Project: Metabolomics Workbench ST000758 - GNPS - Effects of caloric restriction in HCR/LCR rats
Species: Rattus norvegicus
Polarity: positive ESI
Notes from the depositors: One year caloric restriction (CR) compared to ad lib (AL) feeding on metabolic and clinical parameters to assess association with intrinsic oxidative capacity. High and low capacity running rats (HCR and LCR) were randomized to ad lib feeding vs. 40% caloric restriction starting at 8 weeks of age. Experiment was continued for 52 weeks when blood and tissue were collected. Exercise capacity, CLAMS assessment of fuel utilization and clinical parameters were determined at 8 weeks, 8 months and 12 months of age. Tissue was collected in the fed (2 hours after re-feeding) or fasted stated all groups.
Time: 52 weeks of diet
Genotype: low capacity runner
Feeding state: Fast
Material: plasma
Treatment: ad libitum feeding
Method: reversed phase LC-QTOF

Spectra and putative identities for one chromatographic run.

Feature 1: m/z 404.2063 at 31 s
404.205|281 <precursor>; 387.179|1000 <C22H27O6+>; 369.169|64 <C22H25O5+>; 281.100|78 <C14H17O6+>; 267.122|356 <C14H19O5+>
147.065|152 <C6H11O4+>; 129.055|117 <C6H9O3+>; 121.065|663 <C8H9O+>; 119.049|43 <C8H7O+>; 111.044|40
105.071|864 <C8H9+>; 93.071|93 <C7H9+>; 69.036|77
Result: C22H30NO6+; most likely C22H26O6 as [M+NH4]+. No structure assigned.
Candidates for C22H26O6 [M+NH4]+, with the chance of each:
- 47% Cc1ccc(C2OC3COC(c4ccc(C)cc4)OC3C(C(O)CO)O2)cc1
- 6% Cc1cccc(C2OC3COC(c4cccc(C)c4)OC3C(C(O)CO)O2)c1
- 5% Cc1ccccc1C1OC2COC(c3ccccc3C)OC2C(C(O)CO)O1
- 4% Cc1ccc(C2OCC(C3OC(c4ccc(C)cc4)OC3C(O)CO)O2)cc1
- 38% not listed

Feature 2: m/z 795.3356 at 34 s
455.160|63 <C30H24NaO3+>; 453.165|1000 <C27H26NaO5+>; 437.188|103; 432.243|54; 425.129|45
416.211|58; 415.208|84; 409.162|583; 381.287|42; 381.244|37
Result: The ion is C44H52NaO12+.

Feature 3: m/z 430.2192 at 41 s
430.222|493 <precursor>; 413.194|1000 <C24H29O6+>; 395.246|78; 395.182|232; 279.121|341 <C15H19O5+>
263.124|79; 261.112|77 <C15H17O4+>; 215.111|49; 185.092|54; 151.075|48 <C9H11O2+>
135.080|151 <C9H11O+>; 133.064|196 <C9H9O+>; 119.086|639 <C9H11+>; 107.087|52 <C8H11+>
Result: C24H32NO6+; most likely C24H28O6 as [M+NH4]+. No structure assigned.

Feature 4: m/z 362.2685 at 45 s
327.232|1000 <C22H31O2+>; 213.163|187 <C16H21+>; 171.117|246 <C13H15+>; 169.101|170 <C13H13+>; 159.116|181 <C12H15+>
157.101|236 <C12H13+>; 145.101|238 <C11H13+>; 143.084|287; 133.101|175 <C10H13+>; 131.085|278 <C10H11+>
129.070|309 <C10H9+>; 119.086|199 <C9H11+>; 117.070|264 <C9H9+>; 91.054|193 <C7H7+>
Result: Tentative composition C22H36NO3+.

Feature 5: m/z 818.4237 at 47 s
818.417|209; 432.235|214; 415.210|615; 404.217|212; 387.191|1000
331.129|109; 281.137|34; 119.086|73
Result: Unassigned.

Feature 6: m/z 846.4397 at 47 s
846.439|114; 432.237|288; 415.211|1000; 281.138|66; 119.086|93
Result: No confident match or formula.

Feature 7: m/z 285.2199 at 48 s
285.222|1000 <precursor>; 267.212|188 <C20H27+>; 183.116|61 <C14H15+>; 173.095|56 <C12H13O+>; 171.115|54
169.102|50 <C13H13+>; 157.101|44 <C12H13+>; 155.087|52 <C12H11+>; 145.100|65; 141.070|62 <C11H9+>
131.085|88 <C10H11+>; 129.071|152 <C10H9+>; 128.062|55 <C10H8+•>; 117.069|39 <C9H9+>
Result: The ion is C20H29O+.

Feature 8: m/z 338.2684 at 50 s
303.232|1000 <C20H31O2+>; 285.221|237 <C20H29O+>; 267.210|169 <C20H27+>; 201.127|82; 183.116|126 <C14H15+>
175.148|117 <C13H19+>; 145.101|110 <C11H13+>; 133.101|76 <C10H13+>; 131.085|164 <C10H11+>; 119.086|104 <C9H11+>
117.070|103 <C9H9+>; 105.071|110 <C8H9+>; 93.071|97 <C7H9+>; 91.056|132
Result: The ion is C20H36NO3+.

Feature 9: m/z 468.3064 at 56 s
468.308|1000 <precursor>; 451.158|205; 450.295|53 <C22H45NO6P+>; 433.152|26; 427.138|25
395.090|198; 394.087|56; 339.035|56; 338.026|37; 285.242|24 <C17H33O3+>
239.148|27; 184.073|598 <C5H15NO4P+>; 125.001|33; 86.099|23
Result: lysophosphatidylcholine; LPC 14:0; C22H46NO7P; [M+H]+.

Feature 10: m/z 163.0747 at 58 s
163.075|836 <precursor>; 105.034|1000 <C7H5O+>; 77.040|620 <C6H5+>; 53.042|56; 51.028|80
Result: The ion is C10H11O2+.

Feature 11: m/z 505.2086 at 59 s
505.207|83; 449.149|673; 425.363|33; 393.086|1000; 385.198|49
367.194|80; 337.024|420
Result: No confident match or formula.

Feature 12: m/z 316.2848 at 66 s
299.257|1000 <C18H35O3+>; 281.246|762 <C18H33O2+>; 263.235|180; 253.252|56 <C17H33O+>; 245.226|138 <C18H29+>
161.130|33; 155.141|39; 147.116|38; 141.128|46 <C9H17O+>; 133.101|42 <C10H13+>
123.117|33; 95.087|51 <C7H11+>; 81.073|48; 57.073|41
Result: C18H38NO3+; most likely C18H34O3 as [M+NH4]+. No structure assigned.
Candidates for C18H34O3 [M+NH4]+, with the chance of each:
- 19% 10-Oxooctadecanoic acid, CCCCCCCCC(=O)CCCCCCCCC(=O)O
- 13% FA 18:1+1O, CCCCCCCCC1OC1CCCCCCCC(=O)O
- 10% 9-Oxooctadecanoic acid, CCCCCCCCCC(=O)CCCCCCCC(=O)O
- 3% 8-oxo-octadecanoic acid, CCCCCCCCCCC(=O)CCCCCCC(=O)O
- 3% 12-Oxooctadecanoic acid, CCCCCCC(=O)CCCCCCCCCCC(=O)O
- 52% not listed

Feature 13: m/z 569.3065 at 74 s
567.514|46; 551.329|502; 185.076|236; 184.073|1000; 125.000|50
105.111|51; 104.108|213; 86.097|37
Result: No annotation.

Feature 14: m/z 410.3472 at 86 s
410.347|961 <precursor>; 393.322|986 <C21H45O6+>; 393.234|636; 279.160|98; 261.149|123
239.149|1000 <C10H23O6+>; 177.112|40; 167.033|40; 155.011|96; 149.024|855
133.085|289; 113.133|37; 89.061|165; 71.086|39
Result: C21H48NO6+; most likely C21H44O6 as [M+NH4]+. No structure assigned. Likely class: Organooxygen compounds.
Candidates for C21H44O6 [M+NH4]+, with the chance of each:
- 38% 2-[2-[2-[2-(2-undecoxyethoxy)ethoxy]ethoxy]ethoxy]ethanol, CCCCCCCCCCCOCCOCCOCCOCCOCCO
- 10% CCCCCCC(C)CCCOCCOCCOCCOCCOCCO
- 10% CCCCCCCC(C)CCOCCOCCOCCOCCOCCO
- 4% CC(C)CCCCCCCCOCCOCCOCCOCCOCCO
- 3% CCCCC(CC)CCCCOCCOCCOCCOCCOCCO
- 35% not listed

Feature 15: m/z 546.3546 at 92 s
546.355|1000 <precursor>; 544.603|11; 529.374|11; 528.342|117 <C28H51NO6P+>; 184.073|303 <C5H15NO4P+>
124.999|13 <C2H6O4P+>; 104.108|59 <C5H14NO+>; 86.097|12
Result: Level 3: LPC 20:3 | C28H52NO7P | [M+H]+.

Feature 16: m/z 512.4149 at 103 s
512.415|1000 <precursor>; 495.387|144 <C26H55O8+>; 327.201|572 <C14H31O8+>; 283.175|23 <C12H27O7+>; 221.138|20
177.112|69 <C8H17O4+>; 133.086|149 <C6H13O3+>; 89.061|82 <C4H9O2+>
Result: C26H58NO8+; most likely C26H54O8 as [M+NH4]+. No structure assigned.
Candidates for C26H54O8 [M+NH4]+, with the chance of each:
- 18% Dodecylheptaglycol, CCCCCCCCCCCCOCCOCCOCCOCCOCCOCCOCCO
- 7% CCCCCCCCCCC(C)OCCOCCOCCOCCOCCOCCOCCO (in silico)
- 6% CCCCCCCC(CCCC)OCCOCCOCCOCCOCCOCCOCCO
- 69% not listed

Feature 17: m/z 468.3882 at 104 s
468.390|1000 <precursor>; 451.362|278 <C24H51O7+>; 283.176|832 <C12H27O7+>; 239.149|26; 177.112|111
133.086|185; 89.061|123
Result: C24H54NO7+; most likely C24H50O7 as [M+NH4]+. No structure assigned. Likely class: Organooxygen compounds.
Candidates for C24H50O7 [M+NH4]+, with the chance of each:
- 45% Hexaethylene glycol monododecyl ether, CCCCCCCCCCCCOCCOCCOCCOCCOCCOCCO
- 4% CCCCCCCCCCC(C)OCCOCCOCCOCCOCCOCCO (in silico)
- 3% CCCCCCCC(CCCC)OCCOCCOCCOCCOCCOCCO
- 48% not listed

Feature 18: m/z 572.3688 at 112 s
572.370|1000 <precursor>; 570.543|6; 555.436|9; 555.241|8; 554.357|62 <C30H53NO6P+>
513.283|21; 513.266|7; 389.307|8 <C25H41O3+>; 373.236|18 <C16H38O7P+>; 372.233|22 <C19H35NO4P+>
371.233|8 <C20H36O4P+>; 184.073|136 <C5H15NO4P+>; 125.000|7 <C2H6O4P+>; 104.108|36 <C5H14NO+>
Result: LPC 22:4, C30H54NO7P, [M+H]+; lysophosphatidylcholine by its class-specific fragments.

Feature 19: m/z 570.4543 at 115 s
570.456|1000 <precursor>; 553.430|107 <C29H61O9+>; 511.280|312; 371.229|711 <C16H35O9+>; 327.201|35 <C14H31O8+>
283.175|26; 221.139|30 <C10H21O5+>; 177.112|110 <C8H17O4+>; 133.086|184 <C6H13O3+>; 104.107|30
89.061|98
Result: C29H64NO9+; most likely C29H60O9 as [M+NH4]+. No structure assigned. Likely class: Organooxygen compounds.
Candidates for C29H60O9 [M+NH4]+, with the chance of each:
- 23% CCCCCCCCCCCC(C)OCCOCCOCCOCCOCCOCCOCCOCCO
- 6% CCCCCCCCCCCCCOCCOCCOCCOCCOCCOCCOCCOCCO
- 3% CCCCCCC(CCCCCC)OCCOCCOCCOCCOCCOCCOCCOCCO (in silico)
- 68% not listed

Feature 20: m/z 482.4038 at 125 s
482.403|1000 <precursor>; 465.378|337 <C25H53O7+>; 283.176|996 <C12H27O7+>; 239.148|38; 195.122|32
177.112|136; 133.086|243; 89.061|159
Result: C25H56NO7+; most likely C25H52O7 as [M+NH4]+. No structure assigned. Likely class: Organooxygen compounds.
Candidates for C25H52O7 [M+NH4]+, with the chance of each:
- 22% CCCCCCCCCCCCCOCCOCCOCCOCCOCCOCCO
- 10% CCCCCCCCCCCC(C)OCCOCCOCCOCCOCCOCCO (in silico)
- 68% not listed

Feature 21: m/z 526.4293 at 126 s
526.430|1000 <precursor>; 509.402|149 <C27H57O8+>; 509.183|177; 453.122|63; 327.202|655 <C14H31O8+>
283.175|26 <C12H27O7+>; 239.149|23; 223.053|25; 221.138|25; 177.112|82
133.086|178; 89.061|93
Result: C27H60NO8+; most likely C27H56O8 as [M+NH4]+. No structure assigned. Likely class: Organooxygen compounds.

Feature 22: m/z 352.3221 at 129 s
352.322|1000 <precursor>; 335.294|699 <C22H39O2+>; 317.284|149 <C22H37O+>; 307.303|63; 299.282|42
141.125|33; 137.132|30 <C10H17+>; 123.117|44 <C9H15+>; 121.102|35 <C9H13+>; 109.102|65 <C8H13+>
95.085|65 <C7H11+>; 81.072|47; 69.072|25; 67.056|39
Result: The ion is C22H42NO2+.

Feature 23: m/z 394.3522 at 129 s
394.350|381 <precursor>; 377.325|603 <C21H45O5+>; 195.122|1000 <C8H19O5+>; 177.111|57; 151.095|45 <C6H15O4+>
133.085|188; 89.060|163
Result: C21H48NO5+; most likely C21H44O5 as [M+NH4]+. No structure assigned. Likely class: Organooxygen compounds.
Candidates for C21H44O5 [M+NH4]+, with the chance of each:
- 26% 2-[2-[2-(2-tridecoxyethoxy)ethoxy]ethoxy]ethanol, CCCCCCCCCCCCCOCCOCCOCCOCCO
- 3% 2-[2-[2-[2-(11-methyldodecoxy)ethoxy]ethoxy]ethoxy]ethanol, CC(C)CCCCCCCCCCOCCOCCOCCOCCO
- 71% not listed

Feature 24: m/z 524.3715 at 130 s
524.367|564 <precursor>; 522.689|42; 506.358|219 <C26H53NO6P+>; 341.303|33 <C21H41O3+>; 184.072|1000 <C5H15NO4P+>
124.999|96 <C2H6O4P+>; 86.097|48 <C5H12N+>
Result: C26H54NO7P, seen as [M+H]+: LPC 18:0. Class: lysophosphatidylcholine.

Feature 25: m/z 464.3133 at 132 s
464.313|1000 <precursor>; 447.231|12; 446.303|125 <C23H45NO5P+>; 431.091|10; 429.296|13
421.279|12; 390.274|47; 345.211|20; 310.312|151 <C20H40NO+>; 292.300|243 <C20H38N+>
155.009|8; 88.113|29 <C5H14N+>
Result: [M+H]+ of LPE O-18:2, C23H46NO6P.

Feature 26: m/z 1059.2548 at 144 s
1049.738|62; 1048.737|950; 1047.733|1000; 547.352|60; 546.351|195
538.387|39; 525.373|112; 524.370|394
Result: Unassigned.

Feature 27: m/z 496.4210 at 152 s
496.419|1000 <precursor>; 479.393|290 <C26H55O7+>; 283.175|873 <C12H27O7+>; 239.149|29; 184.073|64
177.112|107; 133.086|191; 89.061|124
Result: C26H58NO7+; most likely C26H54O7 as [M+NH4]+. No structure assigned.
Candidates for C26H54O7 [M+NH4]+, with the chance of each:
- 30% 3,6,9,12,15,18-Hexaoxadotriacontan-1-ol, CCCCCCCCCCCCCCOCCOCCOCCOCCOCCOCCO
- 7% CCCCCCCCCCCCC(C)OCCOCCOCCOCCOCCOCCO (in silico)
- 63% not listed

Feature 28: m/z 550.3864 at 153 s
550.384|1000 <precursor>; 548.624|23; 532.375|224 <C28H55NO6P+>; 473.301|12; 367.321|20 <C23H43O3+>
258.111|14; 184.073|380 <C5H15NO4P+>; 125.000|20 <C2H6O4P+>; 104.108|103 <C5H14NO+>; 86.098|19 <C5H12N+>
Result: [M+H]+ of LPC 20:1, C28H56NO7P (rule-based lipid annotation).

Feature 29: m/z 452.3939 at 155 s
452.395|805 <precursor>; 435.367|450 <C24H51O6+>; 239.149|1000 <C10H23O6+>; 195.122|34; 177.112|64
133.086|238; 89.061|148
Result: C24H54NO6+; most likely C24H50O6 as [M+NH4]+. No structure assigned. Likely class: Organooxygen compounds.
Candidates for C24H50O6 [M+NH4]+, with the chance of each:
- 43% CCCCCCCCCCCCCCOCCOCCOCCOCCOCCO
- 5% CCCCCCCCCCCCC(C)OCCOCCOCCOCCOCCO (in silico)
- 52% not listed

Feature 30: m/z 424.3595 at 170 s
424.360|1000 <precursor>; 407.334|439; 364.200|108; 239.147|631 <C10H23O6+>; 221.136|56
169.026|25; 149.024|239; 133.089|186; 89.083|54; 89.061|80
Result: The ion is C22H50NO6+.
